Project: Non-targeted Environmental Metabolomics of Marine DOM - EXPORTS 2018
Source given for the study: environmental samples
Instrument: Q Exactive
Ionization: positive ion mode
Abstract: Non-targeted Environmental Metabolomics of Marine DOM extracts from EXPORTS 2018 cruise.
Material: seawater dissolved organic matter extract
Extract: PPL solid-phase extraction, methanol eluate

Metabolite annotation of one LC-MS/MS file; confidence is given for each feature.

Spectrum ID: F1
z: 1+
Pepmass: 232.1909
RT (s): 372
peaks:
88.0758 (I=100) C4H10NO+
106.0863 (I=16) C4H12NO2+
171.1380 (I=70) C10H19O2+
232.1892 (I=26) C12H26NO3+ precursor
Assignment: Ion formula C12H26NO3+; adduct and structure open.

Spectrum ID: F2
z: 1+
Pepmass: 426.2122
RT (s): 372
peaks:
299.1640 (I=30) C19H23O3+
327.1587 (I=40) C20H23O4+
331.1542 (I=34) C19H23O5+
345.1699 (I=67) C20H25O5+
363.1429 (I=29)
363.1813 (I=38) C20H27O6+
373.1650 (I=60) C21H25O6+
391.1365 (I=36)
391.1753 (I=100) C21H27O7+
409.1918 (I=65)
Assignment: Ion C21H32NO8+, likely [M+NH4]+ of C21H28O8; structure open.

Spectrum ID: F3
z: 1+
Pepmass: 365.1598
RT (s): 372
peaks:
215.1279 (I=31) C11H19O4+
255.1384 (I=27) C17H19O2+
273.1490 (I=27) C17H21O3+
287.1282 (I=26) C17H19O4+
301.1435 (I=45) C18H21O4+
319.1543 (I=36) C18H23O5+
329.1382 (I=33) C19H21O5+
347.1487 (I=55) C19H23O6+
347.1863 (I=33)
365.1587 (I=100) C19H25O7+ precursor
Assignment: Ion formula C19H25O7+; adduct and structure open.

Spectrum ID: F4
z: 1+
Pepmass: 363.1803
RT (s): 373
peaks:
257.1540 (I=27) C17H21O2+
285.1486 (I=30) C18H21O3+
299.1283 (I=28) C18H19O4+
299.1645 (I=52) C19H23O3+
317.1383 (I=31) C18H21O5+
317.1753 (I=39) C19H25O4+
327.1595 (I=41) C20H23O4+
345.1328 (I=41)
345.1703 (I=71) C20H25O5+
363.1808 (I=100) C20H27O6+ precursor
Assignment: Ion formula C20H27O6+; adduct and structure open.

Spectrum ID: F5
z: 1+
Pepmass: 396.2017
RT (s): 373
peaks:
297.1486 (I=25) C19H21O3+
301.1436 (I=25) C18H21O4+
315.1592 (I=53) C19H23O4+
333.1324 (I=28)
333.1700 (I=37) C19H25O5+
343.1544 (I=46) C20H23O5+
361.1268 (I=29)
361.1648 (I=100) C20H25O6+
379.1367 (I=27)
379.1755 (I=78) C20H27O7+
Assignment: Ion C20H30NO7+, likely [M+NH4]+ of C20H26O7; structure open.

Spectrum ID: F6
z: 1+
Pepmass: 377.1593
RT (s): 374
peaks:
129.0546 (I=17) C6H9O3+
167.1430 (I=14) C11H19O+
253.1226 (I=11) C17H17O2+
285.1489 (I=12) C18H21O3+
313.1435 (I=16) C19H21O4+
331.1539 (I=18) C19H23O5+
341.1376 (I=10) C20H21O5+
341.1755 (I=11)
359.1487 (I=25) C20H23O6+
377.1580 (I=100) C20H25O7+ precursor
Assignment: Ion formula C20H25O7+; adduct and structure open.

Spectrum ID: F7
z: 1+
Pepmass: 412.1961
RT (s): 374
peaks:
202.1589 (I=20) C14H20N+
303.1590 (I=22) C18H23O4+
313.1435 (I=31) C19H21O4+
317.1382 (I=24) C18H21O5+
331.1541 (I=45) C19H23O5+
349.1648 (I=38) C19H25O6+
359.1487 (I=42) C20H23O6+
363.1438 (I=24) C19H23O7+
377.1589 (I=100) C20H25O7+
395.1703 (I=57) C20H27O8+
Assignment: Ion formula C20H30NO8+; adduct and structure open.

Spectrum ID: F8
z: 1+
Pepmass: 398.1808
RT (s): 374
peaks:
299.1645 (I=35)
317.1384 (I=53) C18H21O5+
317.1750 (I=52)
335.1487 (I=55) C18H23O6+
345.1328 (I=34) C19H21O6+
345.1702 (I=63)
363.1432 (I=100) C19H23O7+
363.1815 (I=88)
381.1541 (I=62) C19H25O8+
381.1923 (I=36)
Assignment: Ion C19H28NO8+, likely [M+NH4]+ of C19H24O8; structure open.

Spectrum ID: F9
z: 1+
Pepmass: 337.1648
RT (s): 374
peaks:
231.1382 (I=41) C15H19O2+
245.1538 (I=40) C16H21O2+
255.1381 (I=40) C17H19O2+
259.1329 (I=40) C16H19O3+
273.1487 (I=81) C17H21O3+
286.0101 (I=54)
291.1591 (I=51) C17H23O4+
301.1435 (I=55) C18H21O4+
319.1542 (I=98) C18H23O5+
337.1644 (I=100) C18H25O6+ precursor
Assignment: Ion formula C18H25O6+; adduct and structure open.

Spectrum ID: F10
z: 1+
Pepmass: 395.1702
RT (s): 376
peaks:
243.1378 (I=30) C16H19O2+
271.1330 (I=36) C17H19O3+
285.1484 (I=36) C18H21O3+
313.1435 (I=42) C19H21O4+
317.1386 (I=32) C18H21O5+
331.1541 (I=55) C19H23O5+
349.1649 (I=35) C19H25O6+
359.1477 (I=39)
377.1593 (I=58) C20H25O7+
395.1686 (I=100) C20H27O8+ precursor
Assignment: Ion formula C20H27O8+; adduct and structure open.

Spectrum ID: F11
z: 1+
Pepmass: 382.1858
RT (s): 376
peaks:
283.1330 (I=22) C18H19O3+
287.1282 (I=25) C17H19O4+
301.1437 (I=46) C18H21O4+
305.1380 (I=24) C17H21O5+
319.1543 (I=52) C18H23O5+
329.1382 (I=36) C19H21O5+
329.1753 (I=26)
347.1493 (I=100) C19H23O6+
347.1862 (I=33)
365.1596 (I=92) C19H25O7+
Assignment: Ion C19H28NO7+, likely [M+NH4]+ of C19H24O7; structure open.

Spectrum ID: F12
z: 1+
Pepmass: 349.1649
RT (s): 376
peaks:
197.1327 (I=20) C15H17+
229.1219 (I=20) C15H17O2+
243.1380 (I=26) C16H19O2+
257.1538 (I=29) C17H21O2+
271.1331 (I=21) C17H19O3+
285.1488 (I=48) C18H21O3+
303.1594 (I=47) C18H23O4+
313.1436 (I=28) C19H21O4+
331.1541 (I=62) C19H23O5+
349.1651 (I=100) C19H25O6+ precursor
Assignment: Ion formula C19H25O6+; adduct and structure open.

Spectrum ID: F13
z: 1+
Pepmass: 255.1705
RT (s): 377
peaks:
83.0857 (I=5) C6H11+
95.0856 (I=3)
110.0965 (I=31) C7H12N+
155.1180 (I=100) C8H15N2O+
195.1493 (I=52) C11H19N2O+
223.1444 (I=18) C12H19N2O2+
255.1716 (I=62) C13H23N2O3+ precursor
Assignment: Ion C13H23N2O3+, likely [M+H]+ of C13H22N2O3; structure open.

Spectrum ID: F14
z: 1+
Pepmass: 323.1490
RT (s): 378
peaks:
159.1169 (I=27) C12H15+
173.1325 (I=38) C13H17+
217.1223 (I=32) C14H17O2+
231.1382 (I=32) C15H19O2+
259.1330 (I=44) C16H19O3+
277.1434 (I=41) C16H21O4+
287.1276 (I=27) C17H19O4+
305.1385 (I=55) C17H21O5+
305.1749 (I=28)
323.1478 (I=100) C17H23O6+ precursor
Assignment: Ion formula C17H23O6+; adduct and structure open.

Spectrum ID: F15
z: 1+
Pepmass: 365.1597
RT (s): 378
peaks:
241.1227 (I=24) C16H17O2+
259.1331 (I=24) C16H19O3+
287.1280 (I=24) C17H19O4+
301.1436 (I=44) C18H21O4+
319.1541 (I=39) C18H23O5+
329.1381 (I=26) C19H21O5+
329.1754 (I=27)
347.1490 (I=43) C19H23O6+
347.1856 (I=25)
365.1585 (I=100) C19H25O7+ precursor
Assignment: Ion formula C19H25O7+; adduct and structure open.

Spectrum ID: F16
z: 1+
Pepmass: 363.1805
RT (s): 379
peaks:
257.1535 (I=33) C17H21O2+
271.1692 (I=33) C18H23O2+
299.1279 (I=34) C18H19O4+
299.1642 (I=57) C19H23O3+
317.1383 (I=29) C18H21O5+
317.1753 (I=39) C19H25O4+
327.1593 (I=46) C20H23O4+
345.1323 (I=35)
345.1705 (I=73) C20H25O5+
363.1805 (I=100) C20H27O6+ precursor
Assignment: Ion formula C20H27O6+; adduct and structure open.

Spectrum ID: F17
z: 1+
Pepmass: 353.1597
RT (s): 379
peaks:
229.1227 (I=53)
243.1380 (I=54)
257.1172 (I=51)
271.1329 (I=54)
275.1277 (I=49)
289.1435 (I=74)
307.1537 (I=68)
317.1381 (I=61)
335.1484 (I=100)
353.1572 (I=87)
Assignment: No confident match or formula.

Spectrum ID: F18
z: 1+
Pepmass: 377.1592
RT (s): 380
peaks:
285.1483 (I=12) C18H21O3+
295.1329 (I=9) C19H19O3+
313.1435 (I=17) C19H21O4+
313.1801 (I=9)
331.1542 (I=16) C19H23O5+
341.1375 (I=12)
341.1754 (I=10)
359.1484 (I=22) C20H23O6+
359.1858 (I=12)
377.1579 (I=100) C20H25O7+ precursor
Assignment: Ion formula C20H25O7+; adduct and structure open.

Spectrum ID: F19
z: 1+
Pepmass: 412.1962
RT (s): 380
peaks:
201.1116 (I=49) C10H17O4+
271.1328 (I=25) C17H19O3+
313.1435 (I=27) C19H21O4+
317.1388 (I=27) C18H21O5+
331.1542 (I=49) C19H23O5+
349.1649 (I=48) C19H25O6+
359.1485 (I=47) C20H23O6+
363.1438 (I=32) C19H23O7+
377.1594 (I=100) C20H25O7+
395.1697 (I=54) C20H27O8+
Assignment: Ion C20H30NO8+, likely [M+NH4]+ of C20H26O8; structure open.

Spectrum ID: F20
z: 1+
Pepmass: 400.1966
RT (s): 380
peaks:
190.1591 (I=100) C13H20N+
301.1434 (I=34) C18H21O4+
305.1384 (I=39) C17H21O5+
319.1542 (I=55) C18H23O5+
323.1490 (I=27) C17H23O6+
337.1646 (I=42) C18H25O6+
347.1490 (I=56) C19H23O6+
351.1439 (I=35) C18H23O7+
365.1596 (I=90) C19H25O7+
383.1703 (I=48) C19H27O8+
Assignment: Ion formula C19H30NO8+; adduct and structure open.

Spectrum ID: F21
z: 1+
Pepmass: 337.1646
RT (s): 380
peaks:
217.1222 (I=36) C14H17O2+
231.1384 (I=40) C15H19O2+
245.1539 (I=42) C16H21O2+
255.1380 (I=41) C17H19O2+
259.1331 (I=38) C16H19O3+
273.1484 (I=72) C17H21O3+
291.1594 (I=54) C17H23O4+
301.1434 (I=58) C18H21O4+
319.1544 (I=90) C18H23O5+
337.1645 (I=100) C18H25O6+ precursor
Assignment: Ion formula C18H25O6+; adduct and structure open.

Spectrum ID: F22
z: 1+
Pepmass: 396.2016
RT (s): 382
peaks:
269.1534 (I=26) C18H21O2+
287.1644 (I=20) C18H23O3+
297.1486 (I=28) C19H21O3+
301.1434 (I=20) C18H21O4+
315.1592 (I=56) C19H23O4+
333.1698 (I=42) C19H25O5+
343.1543 (I=42) C20H23O5+
361.1648 (I=100) C20H25O6+
379.1370 (I=29)
379.1755 (I=69) C20H27O7+
Assignment: Ion C20H30NO7+, likely [M+NH4]+ of C20H26O7; structure open.

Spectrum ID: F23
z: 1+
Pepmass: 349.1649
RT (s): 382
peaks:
157.1013 (I=22) C12H13+
229.1219 (I=21) C15H17O2+
243.1380 (I=28) C16H19O2+
257.1537 (I=32) C17H21O2+
267.1380 (I=19) C18H19O2+
285.1486 (I=45) C18H21O3+
303.1591 (I=43) C18H23O4+
313.1434 (I=31) C19H21O4+
331.1540 (I=63) C19H23O5+
349.1645 (I=100) C19H25O6+ precursor
Assignment: Ion formula C19H25O6+; adduct and structure open.

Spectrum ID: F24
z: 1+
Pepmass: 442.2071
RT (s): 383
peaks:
301.1432 (I=36) C18H21O4+
329.1389 (I=44) C19H21O5+
347.1491 (I=43) C19H23O6+
361.1644 (I=68) C20H25O6+
379.1773 (I=44)
389.1555 (I=65)
389.2055 (I=38) C18H31NO8+•
393.1549 (I=38) C20H25O8+
407.1696 (I=100) C21H27O8+
425.1844 (I=45)
Assignment: Ion formula C21H32NO9+; adduct and structure open.

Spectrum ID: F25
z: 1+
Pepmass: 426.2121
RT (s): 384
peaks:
215.1280 (I=40) C11H19O4+
313.1435 (I=30) C19H21O4+
327.1592 (I=34) C20H23O4+
331.1543 (I=35) C19H23O5+
345.1701 (I=60) C20H25O5+
363.1813 (I=35) C20H27O6+
373.1649 (I=68) C21H25O6+
377.1631 (I=29)
391.1754 (I=100) C21H27O7+
409.1902 (I=59)
Assignment: Ion C21H32NO8+, likely [M+NH4]+ of C21H28O8; structure open.

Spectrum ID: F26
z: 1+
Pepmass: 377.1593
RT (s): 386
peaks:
239.1433 (I=9) C17H19O+
271.1329 (I=10) C17H19O3+
285.1487 (I=14) C18H21O3+
313.1434 (I=21) C19H21O4+
331.1541 (I=38) C19H23O5+
341.1379 (I=10) C20H21O5+
341.1757 (I=11)
359.1487 (I=29) C20H23O6+
359.1868 (I=14)
377.1582 (I=100) C20H25O7+ precursor
Assignment: Ion formula C20H25O7+; adduct and structure open.

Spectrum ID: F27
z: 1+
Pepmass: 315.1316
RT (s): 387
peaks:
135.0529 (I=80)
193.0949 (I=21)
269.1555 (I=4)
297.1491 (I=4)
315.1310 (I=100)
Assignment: Unassigned.

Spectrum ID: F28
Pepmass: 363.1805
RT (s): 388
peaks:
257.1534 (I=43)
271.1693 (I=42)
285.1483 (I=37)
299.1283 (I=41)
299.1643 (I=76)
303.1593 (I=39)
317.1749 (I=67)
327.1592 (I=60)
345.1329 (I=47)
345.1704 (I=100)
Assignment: No annotation.

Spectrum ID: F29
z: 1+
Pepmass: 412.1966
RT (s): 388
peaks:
271.1328 (I=29) C17H19O3+
303.1592 (I=28) C18H23O4+
317.1387 (I=39) C18H21O5+
331.1542 (I=55) C19H23O5+
349.1647 (I=45) C19H25O6+
359.1486 (I=49) C20H23O6+
359.1862 (I=32)
363.1442 (I=32) C19H23O7+
377.1594 (I=100) C20H25O7+
395.1698 (I=65) C20H27O8+
Assignment: Ion C20H30NO8+, likely [M+NH4]+ of C20H26O8; structure open.

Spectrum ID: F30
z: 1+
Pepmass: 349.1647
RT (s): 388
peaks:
171.1170 (I=18) C13H15+
243.1380 (I=28) C16H19O2+
257.1537 (I=27) C17H21O2+
267.1382 (I=19) C18H19O2+
271.1332 (I=22) C17H19O3+
285.1486 (I=42) C18H21O3+
303.1592 (I=47) C18H23O4+
313.1434 (I=39) C19H21O4+
331.1541 (I=56) C19H23O5+
349.1649 (I=100) C19H25O6+ precursor
Assignment: Ion formula C19H25O6+; adduct and structure open.

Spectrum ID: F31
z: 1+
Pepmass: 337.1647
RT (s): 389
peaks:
213.1277 (I=30) C15H17O+
231.1383 (I=41) C15H19O2+
245.1539 (I=35) C16H21O2+
255.1379 (I=30) C17H19O2+
259.1332 (I=31) C16H19O3+
273.1486 (I=76) C17H21O3+
291.1592 (I=49) C17H23O4+
301.1434 (I=53) C18H21O4+
319.1544 (I=82) C18H23O5+
337.1645 (I=100) C18H25O6+ precursor
Assignment: Ion formula C18H25O6+; adduct and structure open.

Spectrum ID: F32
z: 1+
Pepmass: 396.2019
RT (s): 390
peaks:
287.1644 (I=24) C18H23O3+
297.1485 (I=30) C19H21O3+
301.1433 (I=27) C18H21O4+
315.1591 (I=59) C19H23O4+
333.1700 (I=52) C19H25O5+
343.1540 (I=52) C20H23O5+
361.1270 (I=22)
361.1646 (I=100) C20H25O6+
379.1366 (I=21)
379.1752 (I=78) C20H27O7+
Assignment: Ion C20H30NO7+, likely [M+NH4]+ of C20H26O7; structure open.

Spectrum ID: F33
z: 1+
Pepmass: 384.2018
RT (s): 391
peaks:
285.1486 (I=25) C18H21O3+
289.1435 (I=24) C17H21O4+
303.1591 (I=49) C18H23O4+
321.1698 (I=37) C18H25O5+
331.1541 (I=42) C19H23O5+
335.1492 (I=22) C18H23O6+
349.1277 (I=25)
349.1650 (I=100) C19H25O6+
367.1374 (I=21)
367.1755 (I=56) C19H27O7+
Assignment: Ion C19H30NO7+, likely [M+NH4]+ of C19H26O7; structure open.

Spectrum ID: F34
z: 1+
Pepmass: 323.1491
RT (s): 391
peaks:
203.1065 (I=28) C13H15O2+
217.1228 (I=34) C14H17O2+
231.1381 (I=34) C15H19O2+
259.1333 (I=47) C16H19O3+
277.1438 (I=32) C16H21O4+
287.1277 (I=24) C17H19O4+
287.1645 (I=27)
305.1384 (I=62) C17H21O5+
305.1748 (I=42)
323.1478 (I=100) C17H23O6+ precursor
Assignment: Ion C17H23O6+, likely [M+H]+ of C17H22O6; structure open.

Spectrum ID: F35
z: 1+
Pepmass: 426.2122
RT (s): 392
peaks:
285.1483 (I=28) C18H21O3+
327.1591 (I=35) C20H23O4+
331.1541 (I=41) C19H23O5+
345.1698 (I=65) C20H25O5+
359.1490 (I=29) C20H23O6+
363.1807 (I=43) C20H27O6+
373.1645 (I=56) C21H25O6+
377.1595 (I=37) C20H25O7+
391.1751 (I=100) C21H27O7+
409.1915 (I=54)
Assignment: Ion C21H32NO8+, likely [M+NH4]+ of C21H28O8; structure open.

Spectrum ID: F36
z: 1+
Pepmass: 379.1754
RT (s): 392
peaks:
255.1383 (I=31) C17H19O2+
269.1538 (I=18) C18H21O2+
273.1487 (I=19) C17H21O3+
297.1487 (I=23) C19H21O3+
301.1436 (I=23) C18H21O4+
315.1592 (I=44) C19H23O4+
333.1701 (I=26) C19H25O5+
343.1538 (I=30) C20H23O5+
361.1646 (I=53) C20H25O6+
379.1741 (I=100) C20H27O7+ precursor
Assignment: Ion formula C20H27O7+; adduct and structure open.

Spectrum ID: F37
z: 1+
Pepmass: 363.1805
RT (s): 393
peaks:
171.1168 (I=20) C13H15+
257.1540 (I=22) C17H21O2+
271.1693 (I=25) C18H23O2+
281.1538 (I=20) C19H21O2+
299.1645 (I=44) C19H23O3+
317.1749 (I=32) C19H25O4+
327.1591 (I=32) C20H23O4+
345.1326 (I=26)
345.1706 (I=57) C20H25O5+
363.1811 (I=100) C20H27O6+ precursor
Assignment: Ion formula C20H27O6+; adduct and structure open.

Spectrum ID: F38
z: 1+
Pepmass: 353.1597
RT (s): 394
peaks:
229.1225 (I=50) C15H17O2+
243.1381 (I=36) C16H19O2+
247.1328 (I=43) C15H19O3+
275.1275 (I=50) C16H19O4+
289.1436 (I=59) C17H21O4+
307.1543 (I=50) C17H23O5+
317.1383 (I=42) C18H21O5+
335.1486 (I=77) C18H23O6+
335.1857 (I=40)
353.1613 (I=100) C18H25O7+ precursor
Assignment: Ion C18H25O7+, likely [M+H]+ of C18H24O7; structure open.
